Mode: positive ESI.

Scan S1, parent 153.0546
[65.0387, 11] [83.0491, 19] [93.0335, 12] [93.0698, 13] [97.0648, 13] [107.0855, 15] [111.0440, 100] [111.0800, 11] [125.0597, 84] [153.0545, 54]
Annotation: Ion formula C8H9O3+; adduct and structure open. Elutes at 3 s.
Peaks: 65.0387 = C5H5+ (loss of C3H4O3); 83.0491 = C5H7O+ (loss of C3H2O2); 93.0335 = C6H5O+ (loss of C2H4O2); 97.0648 = C6H9O+ (loss of C2O2); 111.0440 = C6H7O2+ (loss of C2H2O); 125.0597 = C7H9O2+ (loss of CO); 153.0545 = precursor

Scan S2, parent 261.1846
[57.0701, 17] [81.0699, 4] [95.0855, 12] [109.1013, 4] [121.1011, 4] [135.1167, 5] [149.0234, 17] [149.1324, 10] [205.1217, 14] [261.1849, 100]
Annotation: Ion formula C17H25O2+; adduct and structure open. Elutes at 10 s.
Chance of each structure for C17H24O2 [M+H]+: 3-(3,5-ditert-butyl-4-hydroxyphenyl)prop-1-en-1-one, CC(C)(C)c1cc(CC=C=O)cc(C(C)(C)C)c1O (18%); none of these (82%)
Peaks: 57.0701 = C4H9+; 81.0699 = C6H9+ (loss of C11H16O2); 95.0855 = C7H11+ (loss of C10H14O2); 109.1013 = C8H13+ (loss of C9H12O2); 135.1167 = C10H15+ (loss of C7H10O2); 149.1324 = C11H17+ (loss of C6H8O2); 205.1217 = C13H17O2+ (loss of C4H8); 261.1849 = precursor

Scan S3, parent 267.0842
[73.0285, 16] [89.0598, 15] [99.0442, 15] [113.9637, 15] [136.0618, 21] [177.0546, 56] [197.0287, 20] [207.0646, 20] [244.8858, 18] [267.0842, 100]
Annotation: Ion formula C11H16NaO6+; adduct and structure open. Another ion of the same compound would help confirm this. Elutes at 30 s.
Peaks: 73.0285 = C3H5O2+ (loss of C8H11NaO4); 89.0598 = C4H9O2+ (loss of C7H7NaO4); 99.0442 = C5H7O2+ (loss of C6H9NaO4); 177.0546 = C10H9O3+ (loss of CH7NaO3); 207.0646 = C11H11O4+ (loss of H5NaO2); 267.0842 = precursor

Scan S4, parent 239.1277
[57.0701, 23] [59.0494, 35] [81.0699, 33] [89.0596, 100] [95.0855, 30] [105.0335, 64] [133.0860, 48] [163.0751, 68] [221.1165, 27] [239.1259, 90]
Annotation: No annotation. Elutes at 77 s.

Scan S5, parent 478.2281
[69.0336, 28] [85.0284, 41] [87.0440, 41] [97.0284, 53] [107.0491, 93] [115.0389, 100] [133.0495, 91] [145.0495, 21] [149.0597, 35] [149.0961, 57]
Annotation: Ion formula C21H36NO11+; adduct and structure open. Class: Fatty Acyls. Elutes at 164 s.
Peaks: 69.0336 = C4H5O+; 85.0284 = C4H5O2+; 87.0440 = C4H7O2+; 97.0284 = C5H5O2+; 107.0491 = C7H7O+; 115.0389 = C5H7O3+; 133.0495 = C5H9O4+; 145.0495 = C6H9O4+; 149.0597 = C9H9O2+; 149.0961 = C10H13O+

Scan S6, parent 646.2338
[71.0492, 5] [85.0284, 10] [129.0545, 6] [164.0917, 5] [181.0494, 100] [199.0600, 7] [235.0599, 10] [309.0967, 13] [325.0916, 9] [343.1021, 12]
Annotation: Likely formula C28H36O16 ([M+NH4]+, ion C28H40NO16+). Elutes at 187 s.
Peaks: 71.0492 = C4H7O+; 85.0284 = C4H5O2+; 129.0545 = C6H9O3+; 164.0917 = C6H14NO4+; 181.0494 = C9H9O4+; 199.0600 = C9H11O5+; 235.0599 = C12H11O5+; 309.0967 = C15H17O7+; 325.0916 = C15H17O8+; 343.1021 = C15H19O9+

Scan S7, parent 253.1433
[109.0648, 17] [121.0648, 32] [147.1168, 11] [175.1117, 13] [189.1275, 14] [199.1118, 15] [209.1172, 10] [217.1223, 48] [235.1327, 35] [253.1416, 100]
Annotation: Unknown. Elutes at 195 s.

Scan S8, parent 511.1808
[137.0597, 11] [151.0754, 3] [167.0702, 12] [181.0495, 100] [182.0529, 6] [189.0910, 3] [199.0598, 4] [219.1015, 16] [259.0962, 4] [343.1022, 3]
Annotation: Likely formula C24H30O12 ([M+H]+, ion C24H31O12+). Elutes at 201 s.
Peaks: 137.0597 = C8H9O2+; 167.0702 = C9H11O3+; 181.0495 = C9H9O4+; 219.1015 = C13H15O3+; 259.0962 = C15H15O4+

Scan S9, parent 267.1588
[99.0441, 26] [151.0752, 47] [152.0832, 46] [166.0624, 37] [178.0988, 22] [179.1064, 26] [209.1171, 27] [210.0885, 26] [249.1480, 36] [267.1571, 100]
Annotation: No confident match or formula. Elutes at 228 s.

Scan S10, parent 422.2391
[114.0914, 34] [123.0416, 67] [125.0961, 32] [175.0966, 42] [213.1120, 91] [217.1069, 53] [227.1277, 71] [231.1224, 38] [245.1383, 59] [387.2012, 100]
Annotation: Ion formula C19H36NO9+; adduct and structure open. Elutes at 259 s.
Peaks: 175.0966 = C8H15O4+; 213.1120 = C11H17O4+; 217.1069 = C10H17O5+; 227.1277 = C12H19O4+ (loss of C7H17NO5); 231.1224 = C11H19O5+ (loss of C8H17NO4); 245.1383 = C12H21O5+ (loss of C7H15NO4); 387.2012 = C19H31O8+ (loss of H2O + NH3)

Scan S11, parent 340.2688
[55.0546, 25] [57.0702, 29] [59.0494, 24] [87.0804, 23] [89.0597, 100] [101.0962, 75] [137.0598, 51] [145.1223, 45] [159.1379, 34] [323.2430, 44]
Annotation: Likely formula C16H34O6 ([M+NH4]+, ion C16H38NO6+). Elutes at 270 s.
Peaks: 55.0546 = C4H7+; 57.0702 = C4H9+; 59.0494 = C3H7O+; 87.0804 = C5H11O+; 89.0597 = C4H9O2+; 101.0962 = C6H13O+; 137.0598 = C8H9O2+; 145.1223 = C8H17O2+ (loss of C8H21NO4); 159.1379 = C9H19O2+ (loss of C7H19NO4); 323.2430 = C16H35O6+ (loss of NH3)

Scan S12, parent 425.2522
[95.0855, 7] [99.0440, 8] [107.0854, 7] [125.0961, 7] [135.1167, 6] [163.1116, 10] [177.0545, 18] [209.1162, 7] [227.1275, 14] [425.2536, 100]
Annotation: The ion is best explained as C23H37O7+. Elutes at 304 s.
Peaks: 95.0855 = C7H11+; 99.0440 = C5H7O2+; 107.0854 = C8H11+; 135.1167 = C10H15+; 163.1116 = C11H15O+; 177.0545 = C10H9O3+; 209.1162 = C12H17O3+; 227.1275 = C12H19O4+ (loss of C11H18O3); 425.2536 = precursor

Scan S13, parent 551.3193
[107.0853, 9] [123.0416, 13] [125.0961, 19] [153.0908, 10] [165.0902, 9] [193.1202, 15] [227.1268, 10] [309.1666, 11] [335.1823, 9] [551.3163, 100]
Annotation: Ion formula C28H48NaO9+; adduct and structure open. Another ion of the same compound would help confirm this. Elutes at 332 s.
Peaks: 107.0853 = C8H11+; 123.0416 = C5H8NaO2+; 153.0908 = C9H13O2+; 165.0902 = C10H13O2+; 193.1202 = C10H18NaO2+; 227.1268 = C12H19O4+; 309.1666 = C15H26NaO5+; 335.1823 = C17H28NaO5+; 551.3163 = precursor

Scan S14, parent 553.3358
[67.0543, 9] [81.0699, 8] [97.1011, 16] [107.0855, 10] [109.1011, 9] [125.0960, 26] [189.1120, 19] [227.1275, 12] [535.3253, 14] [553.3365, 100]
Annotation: Level 4: C30H49O9+. Elutes at 354 s.
Peaks: 67.0543 = C5H7+; 81.0699 = C6H9+; 97.1011 = C7H13+; 107.0855 = C8H11+; 109.1011 = C8H13+; 189.1120 = C9H17O4+; 227.1275 = C12H19O4+; 535.3253 = C30H47O8+ (loss of H2O); 553.3365 = precursor

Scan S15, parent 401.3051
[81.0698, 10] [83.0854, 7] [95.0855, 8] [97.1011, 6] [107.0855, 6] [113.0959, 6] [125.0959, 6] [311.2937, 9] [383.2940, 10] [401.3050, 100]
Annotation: Best ion formula, uncertain: C26H41O3+. Elutes at 393 s.
Chance of each structure for C26H40O3 [M+H]+: Inecalcitol, CC(CC#CC(C)(C)O)C1CCC2C(=CC=C3CC(O)CC(O)C3)CCCC21C (21%); CCC(=O)CCC(C)C1CCC2C3C(=O)C=C4CC(O)CCC4(C)C3CCC12C (in silico) (5%); CC(=O)C(C)CC(C)C1CCC2C3C(=O)CC4CC(=O)CCC4(C)C3CCC12C (5%); CC=C1C(=O)C2C(CCC3(C)C(C(C)CCC=O)CCC23)C2(C)CCC(O)CC12 (4%); none of these (65%)
Peaks: 81.0698 = C6H9+; 83.0854 = C6H11+; 95.0855 = C7H11+; 97.1011 = C7H13+; 107.0855 = C8H11+; 113.0959 = C7H13O+; 383.2940 = C26H39O2+ (loss of H2O); 401.3050 = precursor

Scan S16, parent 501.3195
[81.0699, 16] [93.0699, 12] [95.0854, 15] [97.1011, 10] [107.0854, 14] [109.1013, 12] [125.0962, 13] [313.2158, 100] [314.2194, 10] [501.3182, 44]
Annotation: Ion formula C30H45O6+; adduct and structure open. Elutes at 397 s.
Peaks: 81.0699 = C6H9+; 93.0699 = C7H9+; 95.0854 = C7H11+; 97.1011 = C7H13+; 107.0854 = C8H11+; 109.1013 = C8H13+; 313.2158 = C21H29O2+ (loss of C9H16O4); 501.3182 = precursor

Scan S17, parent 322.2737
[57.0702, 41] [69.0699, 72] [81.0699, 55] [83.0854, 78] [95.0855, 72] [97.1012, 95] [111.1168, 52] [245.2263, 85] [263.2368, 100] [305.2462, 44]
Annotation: Ion formula C20H36NO2+; adduct and structure open. Elutes at 403 s.
Peaks: 57.0702 = C4H9+; 69.0699 = C5H9+; 81.0699 = C6H9+; 83.0854 = C6H11+; 95.0855 = C7H11+; 97.1012 = C7H13+; 111.1168 = C8H15+; 245.2263 = C18H29+ (loss of C2H7NO2); 263.2368 = C18H31O+ (loss of C2H5NO); 305.2462 = C20H33O2+ (loss of NH3)

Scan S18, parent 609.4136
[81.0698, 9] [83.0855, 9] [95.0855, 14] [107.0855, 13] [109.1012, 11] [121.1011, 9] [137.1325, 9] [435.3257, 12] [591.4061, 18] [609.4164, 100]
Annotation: Best ion formula, uncertain: C38H57O6+. Elutes at 433 s.
Peaks: 81.0698 = C6H9+; 83.0855 = C6H11+; 95.0855 = C7H11+; 107.0855 = C8H11+; 109.1012 = C8H13+; 137.1325 = C10H17+; 435.3257 = C30H43O2+ (loss of C8H14O4); 591.4061 = C38H55O5+ (loss of H2O); 609.4164 = precursor

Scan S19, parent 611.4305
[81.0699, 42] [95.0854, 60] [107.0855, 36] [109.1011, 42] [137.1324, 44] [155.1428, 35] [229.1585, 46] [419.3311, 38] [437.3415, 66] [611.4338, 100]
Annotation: Ion formula C38H59O6+; adduct and structure open. Elutes at 460 s.
Peaks: 81.0699 = C6H9+; 95.0854 = C7H11+; 107.0855 = C8H11+; 109.1011 = C8H13+; 137.1324 = C10H17+; 155.1428 = C10H19O+; 229.1585 = C16H21O+; 419.3311 = C30H43O+ (loss of C8H16O5); 437.3415 = C30H45O2+ (loss of C8H14O4); 611.4338 = precursor

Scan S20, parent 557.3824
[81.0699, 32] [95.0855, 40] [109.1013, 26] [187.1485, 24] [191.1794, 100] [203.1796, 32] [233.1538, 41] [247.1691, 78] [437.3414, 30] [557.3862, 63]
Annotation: Likely formula C34H52O6 ([M+H]+, ion C34H53O6+). Elutes at 482 s.
Peaks: 81.0699 = C6H9+; 95.0855 = C7H11+; 109.1013 = C8H13+; 187.1485 = C14H19+; 191.1794 = C14H23+; 203.1796 = C15H23+; 233.1538 = C15H21O2+; 247.1691 = C16H23O2+; 437.3414 = C30H45O2+ (loss of C4H8O4); 557.3862 = precursor

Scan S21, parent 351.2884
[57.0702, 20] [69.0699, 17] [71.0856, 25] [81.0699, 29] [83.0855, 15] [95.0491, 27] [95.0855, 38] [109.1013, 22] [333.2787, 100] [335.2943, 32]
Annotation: Ion formula C22H39O3+; adduct and structure open. Elutes at 483 s.
Peaks: 57.0702 = C4H9+; 69.0699 = C5H9+; 71.0856 = C5H11+; 81.0699 = C6H9+; 83.0855 = C6H11+; 95.0491 = C6H7O+; 95.0855 = C7H11+; 109.1013 = C8H13+; 333.2787 = C22H37O2+ (loss of H2O)

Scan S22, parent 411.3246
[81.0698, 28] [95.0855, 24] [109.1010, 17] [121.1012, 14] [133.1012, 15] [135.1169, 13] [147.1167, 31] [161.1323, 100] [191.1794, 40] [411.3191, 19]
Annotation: Best ion formula, uncertain: C28H43O2+. Elutes at 516 s.
Peaks: 81.0698 = C6H9+; 95.0855 = C7H11+; 109.1010 = C8H13+; 133.1012 = C10H13+; 135.1169 = C10H15+; 147.1167 = C11H15+; 161.1323 = C12H17+; 191.1794 = C14H23+

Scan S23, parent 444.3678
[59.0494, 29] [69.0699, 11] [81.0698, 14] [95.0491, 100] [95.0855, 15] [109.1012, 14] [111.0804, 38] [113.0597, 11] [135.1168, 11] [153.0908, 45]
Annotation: Best ion formula, uncertain: C25H50NO5+. Elutes at 520 s.
Peaks: 59.0494 = C3H7O+; 69.0699 = C5H9+; 81.0698 = C6H9+; 95.0491 = C6H7O+; 95.0855 = C7H11+; 109.1012 = C8H13+; 111.0804 = C7H11O+; 113.0597 = C6H9O2+; 135.1168 = C10H15+; 153.0908 = C9H13O2+

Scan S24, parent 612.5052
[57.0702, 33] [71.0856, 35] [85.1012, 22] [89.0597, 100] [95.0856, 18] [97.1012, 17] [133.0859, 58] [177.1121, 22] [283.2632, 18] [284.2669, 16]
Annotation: Likely formula C32H66O9 ([M+NH4]+, ion C32H70NO9+). Elutes at 524 s.
Chance of each structure for C32H66O9 [M+NH4]+: CCCCCCCCCCCCCCCCOCCOCCOCCOCCOCCOCCOCCOCCO (43%); none of these (57%)
Peaks: 57.0702 = C4H9+; 71.0856 = C5H11+; 85.1012 = C6H13+; 95.0856 = C7H11+; 97.1012 = C7H13+; 283.2632 = C18H35O2+

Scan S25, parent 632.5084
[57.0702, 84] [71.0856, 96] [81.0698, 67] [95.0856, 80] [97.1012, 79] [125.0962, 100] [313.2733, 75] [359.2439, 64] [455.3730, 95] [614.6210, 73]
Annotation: Ion formula C35H70NO8+; adduct and structure open. Elutes at 553 s.
Peaks: 57.0702 = C4H9+; 71.0856 = C5H11+; 81.0698 = C6H9+; 95.0856 = C7H11+; 97.1012 = C7H13+; 313.2733 = C19H37O3+; 359.2439 = C19H35O6+; 455.3730 = C27H51O5+ (loss of C8H19NO3)

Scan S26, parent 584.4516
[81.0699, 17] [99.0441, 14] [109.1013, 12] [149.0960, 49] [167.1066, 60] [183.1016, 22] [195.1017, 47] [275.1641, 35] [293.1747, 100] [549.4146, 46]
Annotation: Best ion formula, uncertain: C33H62NO7+. Elutes at 560 s.
Peaks: 81.0699 = C6H9+; 99.0441 = C5H7O2+; 109.1013 = C8H13+; 149.0960 = C10H13O+; 167.1066 = C10H15O2+; 183.1016 = C10H15O3+; 195.1017 = C11H15O3+; 275.1641 = C17H23O3+; 293.1747 = C17H25O4+; 549.4146 = C33H57O6+ (loss of H2O + NH3)

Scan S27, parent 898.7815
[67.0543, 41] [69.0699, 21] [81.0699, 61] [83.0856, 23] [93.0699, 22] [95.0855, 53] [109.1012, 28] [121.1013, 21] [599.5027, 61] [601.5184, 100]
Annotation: [M+NH4]+ of TG 54:5, C57H100O6 (rule-based lipid annotation). Elutes at 600 s.
Peaks: 67.0543 = C5H7+; 69.0699 = C5H9+; 81.0699 = C6H9+; 83.0856 = C6H11+; 93.0699 = C7H9+; 95.0855 = C7H11+; 109.1012 = C8H13+; 599.5027 = C39H67O4+; 601.5184 = C39H69O4+

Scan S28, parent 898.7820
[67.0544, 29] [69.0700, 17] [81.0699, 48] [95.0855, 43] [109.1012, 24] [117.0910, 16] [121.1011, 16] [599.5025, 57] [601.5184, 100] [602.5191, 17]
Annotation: Lipid: TG 54:5 (C57H100O6, [M+NH4]+). Elutes at 639 s.
Peaks: 67.0544 = C5H7+; 69.0700 = C5H9+; 81.0699 = C6H9+; 95.0855 = C7H11+; 109.1012 = C8H13+; 117.0910 = C6H13O2+; 599.5025 = C39H67O4+; 601.5184 = C39H69O4+

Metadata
Source given for the study: built environment
Instrument: Q Exactive
Setting: office building
Material: cloth surface swab
Surface location: couch
Method: C18 positive ESI Q Exactive Plus
Extract: 50% ethanol
Project: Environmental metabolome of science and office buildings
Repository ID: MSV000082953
